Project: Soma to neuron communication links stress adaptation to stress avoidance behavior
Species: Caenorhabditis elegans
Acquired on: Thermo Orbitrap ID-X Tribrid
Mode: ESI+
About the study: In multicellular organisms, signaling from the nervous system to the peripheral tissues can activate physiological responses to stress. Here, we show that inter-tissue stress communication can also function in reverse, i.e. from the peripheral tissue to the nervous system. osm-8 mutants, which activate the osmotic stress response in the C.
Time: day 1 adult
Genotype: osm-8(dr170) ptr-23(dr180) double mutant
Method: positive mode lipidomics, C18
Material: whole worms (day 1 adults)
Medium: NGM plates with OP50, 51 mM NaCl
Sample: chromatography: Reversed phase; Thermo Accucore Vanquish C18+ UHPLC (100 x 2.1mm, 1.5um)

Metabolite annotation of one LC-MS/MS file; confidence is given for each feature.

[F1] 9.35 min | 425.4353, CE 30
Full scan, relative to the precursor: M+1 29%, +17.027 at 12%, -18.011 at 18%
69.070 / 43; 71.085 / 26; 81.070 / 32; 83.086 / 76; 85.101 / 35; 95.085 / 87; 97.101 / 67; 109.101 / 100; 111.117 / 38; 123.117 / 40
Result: C28H57O2+; most likely C28H56O2 as [M+H]+. No structure assigned. Class: Fatty Acyls.
Possible structures for C28H56O2 [M+H]+ (probability): octacos-11-ene-1,28-diol, OCCCCCCCCCCC=CCCCCCCCCCCCCCCCCO (0.05) | 16-hydroxy-26-methylheptacosan-2-one, CC(=O)CCCCCCCCCCCCCC(O)CCCCCCCCCC(C)C (0.04) | octacos-10-ene-1,12-diol, CCCCCCCCCCCCCCCCC(O)C=CCCCCCCCCCO (0.04) | 5-hydroxyoctacosan-9-one, CCCCCCCCCCCCCCCCCCCC(=O)CCCC(O)CCCC (0.03) | not listed (0.84)
Assigned peaks: 123.117 C9H15+ | 111.117 C8H15+ | 109.101 C8H13+ | 97.101 C7H13+ | 95.085 C7H11+ | 85.101 C6H13+ | 83.086 C6H11+ | 81.070 C6H9+ | 71.085 C5H11+ | 69.070 C5H9+

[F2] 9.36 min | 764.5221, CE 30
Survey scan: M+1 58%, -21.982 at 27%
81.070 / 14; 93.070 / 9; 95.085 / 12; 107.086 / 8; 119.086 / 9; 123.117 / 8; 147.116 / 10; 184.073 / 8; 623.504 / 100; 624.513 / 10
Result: The ion is C43H75NO8P+. Class: Glycerophospholipids.
Assigned peaks: 623.504 C41H67O4+ (C2H8NO4P lost) | 184.073 C5H15NO4P+ | 147.116 C11H15+ | 123.117 C9H15+ | 119.086 C9H11+ | 107.086 C8H11+ | 95.085 C7H11+ | 93.070 C7H9+ | 81.070 C6H9+

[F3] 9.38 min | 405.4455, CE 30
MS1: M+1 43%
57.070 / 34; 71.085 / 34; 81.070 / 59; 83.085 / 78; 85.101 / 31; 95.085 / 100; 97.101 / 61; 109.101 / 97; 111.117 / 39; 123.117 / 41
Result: Best ion formula, uncertain: C29H57+.
Assigned peaks: 123.117 C9H15+ | 111.117 C8H15+ | 109.101 C8H13+ | 97.101 C7H13+ | 95.085 C7H11+ | 85.101 C6H13+ | 83.085 C6H11+ | 81.070 C6H9+ | 71.085 C5H11+ | 57.070 C4H9+

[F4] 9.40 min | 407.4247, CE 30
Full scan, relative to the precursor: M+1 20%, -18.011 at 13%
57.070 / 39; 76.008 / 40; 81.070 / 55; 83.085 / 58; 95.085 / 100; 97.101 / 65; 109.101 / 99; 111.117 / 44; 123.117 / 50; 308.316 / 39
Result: The ion is C28H55O+.
Possible structures for C28H54O [M+H]+ (probability): octacosa-19,22-dien-10-ol, CCCCCC=CCC=CCCCCCCCCC(O)CCCCCCCCC (0.09) | octacosa-19,22-dien-11-ol, CCCCCC=CCC=CCCCCCCCC(O)CCCCCCCCCC (0.05) | CCCCCCCCC=CCCCCCCCCCCCCCCCCC(C)=O (in silico) (0.03) | not listed (0.83)
Assigned peaks: 123.117 C9H15+ | 111.117 C8H15+ | 109.101 C8H13+ | 97.101 C7H13+ | 95.085 C7H11+ | 83.085 C6H11+ | 81.070 C6H9+ | 57.070 C4H9+

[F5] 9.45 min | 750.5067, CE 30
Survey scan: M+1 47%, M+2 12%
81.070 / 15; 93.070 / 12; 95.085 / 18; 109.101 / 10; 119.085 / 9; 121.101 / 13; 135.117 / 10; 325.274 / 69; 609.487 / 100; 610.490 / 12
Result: [M+H]+ of PE 37:6, C42H72NO8P (rule-based lipid annotation). Only the total of carbons and double bonds is known.
Assigned peaks: 609.487 C40H65O4+ (C2H8NO4P lost) | 325.274 C20H37O3+ | 135.117 C10H15+ | 121.101 C9H13+ | 119.085 C9H11+ | 109.101 C8H13+ | 95.085 C7H11+ | 93.070 C7H9+ | 81.070 C6H9+

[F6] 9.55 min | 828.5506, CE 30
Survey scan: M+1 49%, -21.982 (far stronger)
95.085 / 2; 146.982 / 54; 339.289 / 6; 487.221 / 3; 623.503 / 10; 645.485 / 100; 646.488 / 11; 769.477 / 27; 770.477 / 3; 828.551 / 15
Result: The ion is C46H80NNaO8P+. Class: Glycerophospholipids.
Assigned peaks: 828.551 precursor | 769.477 C43H71NaO8P+ (C3H9N lost) | 623.503 C41H67O4+ | 339.289 C21H39O3+ | 146.982 C2H5NaO4P+

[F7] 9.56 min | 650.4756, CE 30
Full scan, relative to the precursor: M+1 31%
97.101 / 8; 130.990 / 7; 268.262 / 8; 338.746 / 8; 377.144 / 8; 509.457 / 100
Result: phosphatidylethanolamine; PE 29:0; C34H68NO8P; [M+H]+.
Assigned peaks: 97.101 C7H13+

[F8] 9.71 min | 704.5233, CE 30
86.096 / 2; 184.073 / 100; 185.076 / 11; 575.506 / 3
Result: C38H75NO8P+; most likely C38H74NO8P as [M+H]+. No structure assigned. Class: Glycerophospholipids.
Assigned peaks: 184.073 C5H15NO4P+

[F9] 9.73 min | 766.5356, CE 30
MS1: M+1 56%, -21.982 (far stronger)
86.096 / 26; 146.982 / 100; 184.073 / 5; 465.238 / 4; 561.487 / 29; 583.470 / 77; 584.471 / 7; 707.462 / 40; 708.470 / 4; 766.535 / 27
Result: C41H78NNaO8P+; most likely C41H78NO8P as [M+Na]+. No structure assigned. Class: Glycerophospholipids.
Assigned peaks: 766.535 precursor | 707.462 C38H69NaO8P+ (C3H9N lost) | 561.487 C36H65O4+ | 146.982 C2H5NaO4P+ | 86.096 C5H12N+

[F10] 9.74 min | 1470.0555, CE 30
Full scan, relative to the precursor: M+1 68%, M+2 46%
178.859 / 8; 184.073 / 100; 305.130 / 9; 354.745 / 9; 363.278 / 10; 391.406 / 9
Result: No confident match or formula.

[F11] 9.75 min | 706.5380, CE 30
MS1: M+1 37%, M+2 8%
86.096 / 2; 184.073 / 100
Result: C38H77NO8P+; most likely C38H76NO8P as [M+H]+. No structure assigned. Class: Glycerophospholipids.
Assigned peaks: 184.073 C5H15NO4P+

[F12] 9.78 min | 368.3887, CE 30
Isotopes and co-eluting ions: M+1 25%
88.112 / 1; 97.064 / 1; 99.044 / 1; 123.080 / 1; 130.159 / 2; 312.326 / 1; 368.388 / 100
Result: Best ion formula, uncertain: C24H50NO+.
Assigned peaks: 368.388 precursor | 312.326 C20H42NO+ (C4H8 lost) | 130.159 C8H20N+ | 97.064 C6H9O+ | 88.112 C5H14N+

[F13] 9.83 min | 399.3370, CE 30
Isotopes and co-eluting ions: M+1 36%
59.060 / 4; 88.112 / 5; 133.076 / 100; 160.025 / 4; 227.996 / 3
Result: The ion is C26H43N2O+.
Assigned peaks: 133.076 C8H9N2+ | 88.112 C5H14N+

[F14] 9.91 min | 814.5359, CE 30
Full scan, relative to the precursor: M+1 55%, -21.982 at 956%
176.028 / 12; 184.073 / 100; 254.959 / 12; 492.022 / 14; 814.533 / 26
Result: The ion is C45H78NNaO8P+. Class: Glycerophospholipids. This ion alone may not settle the call.

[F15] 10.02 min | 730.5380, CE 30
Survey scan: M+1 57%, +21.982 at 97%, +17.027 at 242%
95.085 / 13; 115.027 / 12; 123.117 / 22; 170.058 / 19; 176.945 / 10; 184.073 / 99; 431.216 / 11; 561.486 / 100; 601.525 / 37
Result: Level 3: PC 32:2 | C40H76NO8P | [M+H]+.
Assigned peaks: 561.486 C36H65O4+ (C4H12NO4P lost) | 184.073 C5H15NO4P+ | 176.945 C3NO6P+• | 170.058 C4H13NO4P+ | 123.117 C9H15+ | 95.085 C7H11+

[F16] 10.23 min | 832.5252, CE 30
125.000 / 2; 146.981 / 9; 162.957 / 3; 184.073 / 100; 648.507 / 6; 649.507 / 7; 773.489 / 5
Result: Best ion formula, uncertain: C45H80KNO8P+.
Assigned peaks: 773.489 C43H75KO7P+ (C2H5NO lost) | 649.507 C38H75KO3P+ (C7H5NO5 lost)

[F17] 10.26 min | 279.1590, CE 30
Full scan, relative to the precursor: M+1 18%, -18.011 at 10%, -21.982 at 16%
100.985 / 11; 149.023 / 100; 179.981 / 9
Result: The ion is C16H23O4+. Class: Benzene and substituted derivatives.
Possible structures for C16H22O4 [M+H]+ (probability): Dibutyl phthalate, CCCCOC(=O)c1ccccc1C(=O)OCCCC (0.26) | Octyl hydrogen phthalate, CCCCCCCCOC(=O)c1ccccc1C(=O)O (0.04) | Diisobutyl phthalate, CC(C)COC(=O)c1ccccc1C(=O)OCC(C)C (0.04) | MEHP, CCCCC(CC)COC(=O)c1ccccc1C(=O)O (0.03) | not listed (0.63)
Assigned peaks: 149.023 C8H5O3+ (C8H18O lost)

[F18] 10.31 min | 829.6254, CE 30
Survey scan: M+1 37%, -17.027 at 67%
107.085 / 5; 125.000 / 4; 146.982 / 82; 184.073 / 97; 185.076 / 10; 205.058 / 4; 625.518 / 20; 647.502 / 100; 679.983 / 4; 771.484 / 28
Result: Unassigned.

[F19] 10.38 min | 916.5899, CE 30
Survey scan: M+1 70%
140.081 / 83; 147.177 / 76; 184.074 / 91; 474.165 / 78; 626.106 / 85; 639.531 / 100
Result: Fragments are those of a phosphatidylinositol. Mass fits PI 39:5, C48H83O13P, as [M+NH4]+.
Assigned peaks: 639.531 C35H76O7P+ | 474.165 C21H31O10P+•

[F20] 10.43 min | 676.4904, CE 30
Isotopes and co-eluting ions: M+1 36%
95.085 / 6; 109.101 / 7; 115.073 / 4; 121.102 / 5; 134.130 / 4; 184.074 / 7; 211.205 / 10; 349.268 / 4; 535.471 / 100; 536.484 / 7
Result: The ion is C36H71NO8P+. Class: Glycerophospholipids.
Assigned peaks: 535.471 C34H63O4+ (C2H8NO4P lost) | 211.205 C14H27O+ | 121.102 C9H13+ | 109.101 C8H13+ | 95.085 C7H11+

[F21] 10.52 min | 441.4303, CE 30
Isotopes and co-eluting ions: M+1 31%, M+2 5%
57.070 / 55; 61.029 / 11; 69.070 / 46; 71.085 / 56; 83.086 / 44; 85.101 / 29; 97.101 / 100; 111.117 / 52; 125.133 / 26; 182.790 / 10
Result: The ion is C28H57O3+.
Assigned peaks: 125.133 C9H17+ | 111.117 C8H15+ | 97.101 C7H13+ | 85.101 C6H13+ | 83.086 C6H11+ | 71.085 C5H11+ | 69.070 C5H9+ | 61.029 C2H5O2+ | 57.070 C4H9+

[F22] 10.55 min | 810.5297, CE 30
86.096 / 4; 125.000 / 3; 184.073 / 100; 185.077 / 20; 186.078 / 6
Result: The ion is C44H77NO10P+. Class: Glycerophospholipids.
Possible structures (probability): CCCCCCCCCCCCCCCC(=O)OCC(COP(=O)([O-])OCC[N+](C)(C)C)OC(=O)CCCC=CCC1C=CC(=O)C1=CC1OC1CCCCC as [M+H]+ (0.10) | CCCCCC(=O)C=CC=CCCCCCCCC(=O)OCC(COP(=O)(O)OCC[N+](C)(C)C)OC(=O)CCCCCCCCc1oc(CCC)c(C)c1C as [M+H]+ (0.09) | CCC=CCC(O)C=CC=CCCCCCCCC(=O)OC(COC(=O)CCCCCCCCc1oc(CCC)c(C)c1C)COP(=O)(O)OCC[N+](C)(C)C as [M+H]+ (0.07) | CCC=CCC=CC=CC(O)CCCCCCCC(=O)OC(COC(=O)CCCCCCCCc1oc(CCC)c(C)c1C)COP(=O)(O)OCC[N+](C)(C)C as [M+H]+ (0.07) | CCCCCC=CC=CC(=O)CCCCCCCC(=O)OCC(COP(=O)(O)OCC[N+](C)(C)C)OC(=O)CCCCCCCCc1oc(CCC)c(C)c1C as [M+H]+ (0.07) | not listed (0.60)
Assigned peaks: 184.073 C5H15NO4P+ | 86.096 C5H12N+

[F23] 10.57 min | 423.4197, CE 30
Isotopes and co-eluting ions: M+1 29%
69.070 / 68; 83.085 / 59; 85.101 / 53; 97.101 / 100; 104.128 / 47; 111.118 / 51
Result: The ion is C28H55O2+.
Possible structures for C28H54O2 [M+H]+ (probability): 1-O-decyl-(9Z)-octadecenoate, CCCCCCCCC=CCCCCCCCC(=O)OCCCCCCCCCC (0.16) | 8-methylnonyl (Z)-octadec-9-enoate, CCCCCCCCC=CCCCCCCCC(=O)OCCCCCCCC(C)C (0.06) | Myristoleyl myristate, CCCCC=CCCCCCCCCOC(=O)CCCCCCCCCCCCC (0.04) | not listed (0.74)
Assigned peaks: 111.118 C8H15+ | 97.101 C7H13+ | 85.101 C6H13+ | 83.085 C6H11+ | 69.070 C5H9+

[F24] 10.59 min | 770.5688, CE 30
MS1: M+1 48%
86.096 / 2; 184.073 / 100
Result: The ion is C43H81NO8P+. Class: Glycerophospholipids.
Assigned peaks: 184.073 C5H15NO4P+

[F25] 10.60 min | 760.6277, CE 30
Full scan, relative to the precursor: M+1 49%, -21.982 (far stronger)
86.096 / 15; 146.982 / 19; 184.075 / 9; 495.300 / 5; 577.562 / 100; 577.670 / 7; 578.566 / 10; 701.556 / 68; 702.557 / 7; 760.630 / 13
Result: Not annotated.

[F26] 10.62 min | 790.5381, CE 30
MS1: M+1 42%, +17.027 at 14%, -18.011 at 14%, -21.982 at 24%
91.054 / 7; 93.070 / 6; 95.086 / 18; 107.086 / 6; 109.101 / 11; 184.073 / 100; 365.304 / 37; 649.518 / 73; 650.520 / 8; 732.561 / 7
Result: The ion is C45H77NO8P+.
Assigned peaks: 649.518 C43H69O4+ (C2H8NO4P lost) | 365.304 C23H41O3+ | 184.073 C5H15NO4P+ | 109.101 C8H13+ | 107.086 C8H11+ | 95.086 C7H11+ | 93.070 C7H9+ | 91.054 C7H7+

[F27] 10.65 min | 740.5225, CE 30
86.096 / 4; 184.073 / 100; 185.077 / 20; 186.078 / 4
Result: C41H75NO8P+; most likely C41H74NO8P as [M+H]+. No structure assigned. Class: Glycerophospholipids.
Assigned peaks: 184.073 C5H15NO4P+

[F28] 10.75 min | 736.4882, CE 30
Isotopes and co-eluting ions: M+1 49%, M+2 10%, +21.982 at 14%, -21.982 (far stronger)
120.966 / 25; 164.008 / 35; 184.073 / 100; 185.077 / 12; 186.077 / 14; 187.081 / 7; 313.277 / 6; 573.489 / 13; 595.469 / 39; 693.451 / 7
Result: The ion is C39H72NNaO8P+. Class: Glycerophospholipids.
Assigned peaks: 164.008 C2H8NNaO4P+

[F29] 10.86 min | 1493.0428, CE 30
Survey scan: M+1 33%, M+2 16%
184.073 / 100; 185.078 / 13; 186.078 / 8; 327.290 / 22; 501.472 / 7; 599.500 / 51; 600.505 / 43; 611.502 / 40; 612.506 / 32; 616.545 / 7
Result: No annotation.

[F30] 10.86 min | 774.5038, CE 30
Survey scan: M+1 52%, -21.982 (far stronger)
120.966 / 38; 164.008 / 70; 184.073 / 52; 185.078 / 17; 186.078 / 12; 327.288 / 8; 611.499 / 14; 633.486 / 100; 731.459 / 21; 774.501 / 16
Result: The ion is C42H74NNaO8P+. Class: Glycerophospholipids.
Assigned peaks: 774.501 precursor | 731.459 C40H69NaO8P+ (C2H5N lost) | 164.008 C2H8NNaO4P+
